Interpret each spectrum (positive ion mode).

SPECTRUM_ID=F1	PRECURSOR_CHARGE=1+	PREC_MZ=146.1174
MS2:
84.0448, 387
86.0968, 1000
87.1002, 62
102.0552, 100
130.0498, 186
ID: Ion formula C7H16NO2+; adduct and structure open. RT = 0.8 min.
Peak assignments: 84.0448 = C4H6NO+ (loss of C3H10O); 86.0968 = C5H12N+ (loss of C2H4O2); 102.0552 = C4H8NO2+ (loss of C3H8)

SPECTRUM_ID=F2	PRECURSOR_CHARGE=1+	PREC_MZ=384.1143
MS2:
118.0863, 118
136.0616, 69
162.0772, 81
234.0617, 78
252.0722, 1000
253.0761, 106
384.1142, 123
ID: [M+H]+, C14H17N5O8, O=C(O)CC(Nc1ncnc2c1ncn2C1OC(CO)C(O)C1O)C(=O)O, S-N6-succinyladenosine [level 2]. RT = 0.7 min.
Peak assignments: 136.0616 = C5H6N5+ protonated adenine; 162.0772 = C7H8N5+; 252.0722 = C9H10N5O4+ from *n1cnc2c(NC(CC(=O)O)C(=O)O)ncnc21; 384.1142 = C14H18N5O8+ (precursor)

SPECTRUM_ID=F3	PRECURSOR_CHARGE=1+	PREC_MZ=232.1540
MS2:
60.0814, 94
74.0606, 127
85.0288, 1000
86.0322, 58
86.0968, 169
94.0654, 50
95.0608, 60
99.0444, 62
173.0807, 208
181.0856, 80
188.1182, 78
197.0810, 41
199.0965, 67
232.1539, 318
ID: [M+H]+ of CAR 4:0, C11H21NO4 (rule-based lipid annotation). RT = 0.7 min.
Peak assignments: 60.0814 = C3H10N+ (loss of C8H12O4); 74.0606 = C3H8NO+ (loss of C8H14O3); 85.0288 = C4H5O2+ (loss of C7H17NO2); 86.0968 = C5H12N+ (loss of C6H10O4); 94.0654 = C6H8N+ (loss of C5H14O4); 99.0444 = C5H7O2+ (loss of C6H15NO2); 173.0807 = C8H13O4+ (loss of C3H9N); 232.1539 = C11H22NO4+ (precursor)

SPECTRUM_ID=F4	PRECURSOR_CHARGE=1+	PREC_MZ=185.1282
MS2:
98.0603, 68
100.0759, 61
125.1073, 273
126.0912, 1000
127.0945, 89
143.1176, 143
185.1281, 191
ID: Ion formula C9H17N2O2+; adduct and structure open. RT = 0.7 min.
Peak assignments: 98.0603 = C5H8NO+ (loss of C4H9NO); 100.0759 = C5H10NO+ (loss of C4H7NO); 125.1073 = C7H13N2+ (loss of C2H4O2); 126.0912 = C7H12NO+ (loss of C2H5NO); 143.1176 = C7H15N2O+ (loss of C2H2O); 185.1281 = C9H17N2O2+ (precursor)

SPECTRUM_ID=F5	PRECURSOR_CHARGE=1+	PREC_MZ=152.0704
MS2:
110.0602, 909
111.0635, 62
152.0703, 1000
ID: Ion formula C8H10NO2+; adduct and structure open. RT = 0.7 min.
Peak assignments: 110.0602 = C6H8NO+ (loss of C2H2O); 152.0703 = C8H10NO2+ (precursor)

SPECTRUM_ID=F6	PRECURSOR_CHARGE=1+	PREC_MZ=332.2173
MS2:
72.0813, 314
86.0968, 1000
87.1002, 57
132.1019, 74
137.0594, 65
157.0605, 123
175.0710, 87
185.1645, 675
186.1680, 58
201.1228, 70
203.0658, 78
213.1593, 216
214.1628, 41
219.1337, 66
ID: Likely formula C15H29N3O5 ([M+H]+, ion C15H30N3O5+). RT = 0.7 min.
Peak assignments: 72.0813 = C4H10N+; 86.0968 = C5H12N+; 132.1019 = C6H14NO2+; 137.0594 = C8H9O2+ (loss of C7H21N3O3); 157.0605 = C6H9N2O3+ (loss of C9H21NO2); 175.0710 = C6H11N2O4+ (loss of C9H19NO); 185.1645 = C10H21N2O+ (loss of C5H9NO4); 201.1228 = C9H17N2O3+ (loss of C6H13NO2); 203.0658 = C7H11N2O5+ (loss of C8H19N); 213.1593 = C11H21N2O2+ (loss of C4H9NO3); 219.1337 = C9H19N2O4+ (loss of C6H11NO)
Possible structures for C15H29N3O5 [M+H]+ (probability): 9% Leu-Val-Thr, CC(C)CC(N)C(=O)NC(C(=O)NC(C(=O)O)C(C)O)C(C)C; 3% Ile-Val-Thr, CCC(C)C(N)C(=O)NC(C(=O)NC(C(=O)O)C(C)O)C(C)C; 88% not listed

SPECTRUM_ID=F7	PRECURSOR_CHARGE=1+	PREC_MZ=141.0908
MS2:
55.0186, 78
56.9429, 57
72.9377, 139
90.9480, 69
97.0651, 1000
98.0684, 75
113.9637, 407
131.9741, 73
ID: Ion formula C8H13O2+; adduct and structure open. RT = 0.7 min.
Peak assignments: 55.0186 = C3H3O+ (loss of C5H10O); 97.0651 = C6H9O+ (loss of C2H4O)
Possible structures for C8H12O2 [M+H]+ (probability): 23% ethenyl hex-2-enoate, C=COC(=O)C=CCCC; 7% 6-ethenoxyhex-1-en-3-one, C=COCCCC(=O)C=C; 5% CCCC=CC(=O)CC=O (in silico); 4% 5-oxooct-6-enal, CC=CC(=O)CCCC=O; 4% ethenyl 4-methylpent-2-enoate, C=COC(=O)C=CC(C)C; 57% not listed

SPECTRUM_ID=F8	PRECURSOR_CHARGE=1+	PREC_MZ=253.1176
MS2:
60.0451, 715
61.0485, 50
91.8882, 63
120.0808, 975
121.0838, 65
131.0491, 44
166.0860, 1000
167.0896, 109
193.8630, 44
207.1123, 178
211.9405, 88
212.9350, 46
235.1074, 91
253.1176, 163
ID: [M+H]+ of C12H16N2O4: Ser-phe, NC(CO)C(=O)NC(Cc1ccccc1)C(=O)O, or an isomer much like it. RT = 0.9 min.
Peak assignments: 60.0451 = C2H6NO+ (loss of C10H11NO3); 120.0808 = C8H10N+ (loss of C4H7NO4); 131.0491 = C9H7O+ (loss of C3H10N2O3); 166.0860 = C9H12NO2+ (loss of C3H5NO2); 207.1123 = C11H15N2O2+ (loss of CH2O2); 235.1074 = C12H15N2O3+ (loss of H2O); 253.1176 = C12H17N2O4+ (precursor)
Possible structures for C12H16N2O4 [M+H]+ (probability): 92% Ser-phe, NC(CO)C(=O)NC(Cc1ccccc1)C(=O)O; 8% not listed

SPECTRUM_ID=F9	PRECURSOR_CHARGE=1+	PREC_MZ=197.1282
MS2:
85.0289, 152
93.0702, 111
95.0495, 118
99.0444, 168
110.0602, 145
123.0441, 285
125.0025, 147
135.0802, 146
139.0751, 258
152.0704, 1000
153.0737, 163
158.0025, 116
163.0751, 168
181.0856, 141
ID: Ion formula C10H17N2O2+; adduct and structure open. RT = 0.8 min.
Peak assignments: 85.0289 = C4H5O2+ (loss of C6H12N2); 93.0702 = C7H9+ (loss of C3H8N2O2); 95.0495 = C6H7O+ (loss of C4H10N2O); 99.0444 = C5H7O2+ (loss of C5H10N2); 110.0602 = C6H8NO+ (loss of C4H9NO); 123.0441 = C7H7O2+ (loss of C3H10N2); 135.0802 = C9H11O+ (loss of CH6N2O); 139.0751 = C8H11O2+ (loss of C2H6N2); 152.0704 = C8H10NO2+ (loss of C2H7N)
Possible structures for C10H13NO2 [M+NH4]+ (probability): 11% phenacetin, CCOc1ccc(NC(C)=O)cc1; 89% not listed

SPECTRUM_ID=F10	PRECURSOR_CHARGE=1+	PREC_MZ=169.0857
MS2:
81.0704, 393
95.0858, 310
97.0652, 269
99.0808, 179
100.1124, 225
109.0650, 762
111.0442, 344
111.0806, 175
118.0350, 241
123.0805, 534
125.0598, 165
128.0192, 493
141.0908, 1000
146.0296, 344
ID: Ion formula C9H13O3+; adduct and structure open. RT = 0.8 min.
Peak assignments: 81.0704 = C6H9+ (loss of C3H4O3); 95.0858 = C7H11+ (loss of C2H2O3); 97.0652 = C6H9O+ (loss of C3H4O2); 99.0808 = C6H11O+ (loss of C3H2O2); 109.0650 = C7H9O+ (loss of C2H4O2); 111.0442 = C6H7O2+ (loss of C3H6O); 111.0806 = C7H11O+ (loss of C2H2O2); 123.0805 = C8H11O+ (loss of CH2O2); 125.0598 = C7H9O2+ (loss of C2H4O); 141.0908 = C8H13O2+ (loss of CO)

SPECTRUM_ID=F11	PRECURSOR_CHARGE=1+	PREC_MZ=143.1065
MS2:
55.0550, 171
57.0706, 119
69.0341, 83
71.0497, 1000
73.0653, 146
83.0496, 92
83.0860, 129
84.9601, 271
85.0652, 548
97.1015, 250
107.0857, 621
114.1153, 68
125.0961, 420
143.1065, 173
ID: Ion formula C8H15O2+; adduct and structure open. RT = 0.9 min.
Peak assignments: 55.0550 = C4H7+ (loss of C4H8O2); 57.0706 = C4H9+ (loss of C4H6O2); 69.0341 = C4H5O+ (loss of C4H10O); 71.0497 = C4H7O+ (loss of C4H8O); 73.0653 = C4H9O+ (loss of C4H6O); 83.0496 = C5H7O+ (loss of C3H8O); 83.0860 = C6H11+ (loss of C2H4O2); 85.0652 = C5H9O+ (loss of C3H6O); 97.1015 = C7H13+ (loss of CH2O2); 107.0857 = C8H11+ (loss of 2 H2O); 125.0961 = C8H13O+ (loss of H2O); 143.1065 = C8H15O2+ (precursor)

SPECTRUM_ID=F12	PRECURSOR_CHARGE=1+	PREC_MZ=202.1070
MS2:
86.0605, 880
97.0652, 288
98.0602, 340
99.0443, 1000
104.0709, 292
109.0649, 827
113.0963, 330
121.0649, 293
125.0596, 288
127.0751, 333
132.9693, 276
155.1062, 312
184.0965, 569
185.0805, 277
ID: Ion formula C9H16NO4+; adduct and structure open. RT = 0.8 min.
Peak assignments: 86.0605 = C4H8NO+ (loss of C5H8O3); 97.0652 = C6H9O+ (loss of C3H7NO3); 98.0602 = C5H8NO+ (loss of C4H8O3); 99.0443 = C5H7O2+ (loss of C4H9NO2); 104.0709 = C4H10NO2+ (loss of C5H6O2); 109.0649 = C7H9O+ (loss of C2H7NO3); 113.0963 = C7H13O+ (loss of C2H3NO3); 121.0649 = C8H9O+ (loss of CH7NO3); 125.0596 = C7H9O2+ (loss of C2H7NO2); 127.0751 = C7H11O2+ (loss of C2H5NO2); 184.0965 = C9H14NO3+ (loss of H2O); 185.0805 = C9H13O4+ (loss of NH3)

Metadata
Source: Homo sapiens
Mass spectrometer: Q Exactive
Study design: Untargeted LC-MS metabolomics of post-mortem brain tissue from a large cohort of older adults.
Material: brain tissue
Data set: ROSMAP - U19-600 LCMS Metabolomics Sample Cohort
